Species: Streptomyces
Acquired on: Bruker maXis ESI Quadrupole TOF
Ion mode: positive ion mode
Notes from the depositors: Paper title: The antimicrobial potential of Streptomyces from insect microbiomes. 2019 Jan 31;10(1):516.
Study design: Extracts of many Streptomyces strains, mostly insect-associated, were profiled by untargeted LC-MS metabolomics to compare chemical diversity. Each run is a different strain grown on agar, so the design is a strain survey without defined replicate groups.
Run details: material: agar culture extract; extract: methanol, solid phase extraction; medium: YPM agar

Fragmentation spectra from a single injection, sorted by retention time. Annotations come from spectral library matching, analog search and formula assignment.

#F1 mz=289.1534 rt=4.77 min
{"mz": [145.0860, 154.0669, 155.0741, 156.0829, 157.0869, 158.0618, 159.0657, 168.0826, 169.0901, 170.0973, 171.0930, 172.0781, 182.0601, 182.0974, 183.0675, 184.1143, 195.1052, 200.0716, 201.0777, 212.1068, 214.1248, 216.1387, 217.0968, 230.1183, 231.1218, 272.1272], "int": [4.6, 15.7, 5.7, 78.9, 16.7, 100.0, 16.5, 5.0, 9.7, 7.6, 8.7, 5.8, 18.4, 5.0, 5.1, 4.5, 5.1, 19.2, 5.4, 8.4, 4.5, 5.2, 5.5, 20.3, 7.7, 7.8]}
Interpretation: C16H21N2O3+; most likely C16H20N2O3 as [M+H]+. No structure assigned. Estimated probability 0.72.
Peaks: 272.1272 C16H18NO3+ (loss of NH3); 230.1183 C14H16NO2+ (loss of C2H5NO); 217.0968 C12H13N2O2+ (loss of C4H8O); 216.1387 C14H18NO+ (loss of C2H3NO2); 214.1248 C14H16NO+ (loss of C2H5NO2); 212.1068 C14H14NO+ (loss of C2H7NO2); 200.0716 C12H10NO2+ (loss of C4H11NO); 184.1143 C13H14N+ (loss of C3H7NO3); 182.0974 C13H12N+ (loss of C3H9NO3); 172.0781 C11H10NO+ (loss of C5H11NO2); 171.0930 C11H11N2+ (loss of C5H10O3); 170.0973 C12H12N+ (loss of C4H9NO3); 168.0826 C12H10N+ (loss of C4H11NO3); 158.0618 C10H8NO+ (loss of C6H13NO2); 156.0829 C11H10N+ (loss of C5H11NO3); 154.0669 C11H8N+ (loss of C5H13NO3); 145.0860 C7H13O3+ (loss of C9H8N2)

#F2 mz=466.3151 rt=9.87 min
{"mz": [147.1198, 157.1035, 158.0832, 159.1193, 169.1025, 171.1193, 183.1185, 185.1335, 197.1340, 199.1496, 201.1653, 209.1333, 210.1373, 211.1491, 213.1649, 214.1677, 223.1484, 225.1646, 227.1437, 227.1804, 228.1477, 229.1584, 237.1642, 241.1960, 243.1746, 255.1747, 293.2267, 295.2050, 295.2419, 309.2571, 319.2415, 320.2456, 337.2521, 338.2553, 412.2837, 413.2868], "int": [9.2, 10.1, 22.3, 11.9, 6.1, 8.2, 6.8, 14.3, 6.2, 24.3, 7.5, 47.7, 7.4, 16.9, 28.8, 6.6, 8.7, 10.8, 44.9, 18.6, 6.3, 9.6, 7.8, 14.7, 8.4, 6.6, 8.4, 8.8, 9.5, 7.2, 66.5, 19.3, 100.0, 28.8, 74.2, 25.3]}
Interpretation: Tentative: glycocholic acid (C26H43NO6, [M+H]+), CC(CCC(=O)NCC(=O)O)C1CCC2C3C(O)CC4CC(O)CCC4(C)C3CC(O)C12C, or a close isomer.
Peaks: 412.2837 C26H38NO3+ (loss of 3 H2O); 337.2521 C24H33O+ (loss of C2H11NO5); 319.2415 C24H31+ (loss of C2H13NO6); 243.1746 C17H23O+; 241.1960 C18H25+; 237.1642 C18H21+; 229.1584 C16H21O+; 227.1804 C17H23+; 227.1437 C16H19O+; 225.1646 C17H21+; 223.1484 C17H19+; 213.1649 C16H21+; 211.1491 C16H19+; 209.1333 C16H17+; 201.1653 C15H21+; 199.1496 C15H19+; 197.1340 C15H17+; 185.1335 C14H17+; 183.1185 C14H15+; 171.1193 C13H15+; 169.1025 C13H13+; 158.0832 C7H12NO3+; 157.1035 C12H13+

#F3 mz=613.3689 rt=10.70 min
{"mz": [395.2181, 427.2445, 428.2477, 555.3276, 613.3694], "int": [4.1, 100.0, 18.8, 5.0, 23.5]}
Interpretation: C34H54NaO8+; most likely C34H54O8 as [M+Na]+. No structure assigned. Estimated probability 0.98.
Peaks: 613.3694 C34H54NaO8+ (precursor); 395.2181 C23H32NaO4+

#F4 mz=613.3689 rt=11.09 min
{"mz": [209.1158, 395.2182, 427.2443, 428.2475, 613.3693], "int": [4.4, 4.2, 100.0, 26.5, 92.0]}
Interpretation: C34H54NaO8+; most likely C34H54O8 as [M+Na]+. No structure assigned. Estimated probability 0.98.
Peaks: 613.3693 C34H54NaO8+ (precursor); 395.2182 C23H32NaO4+
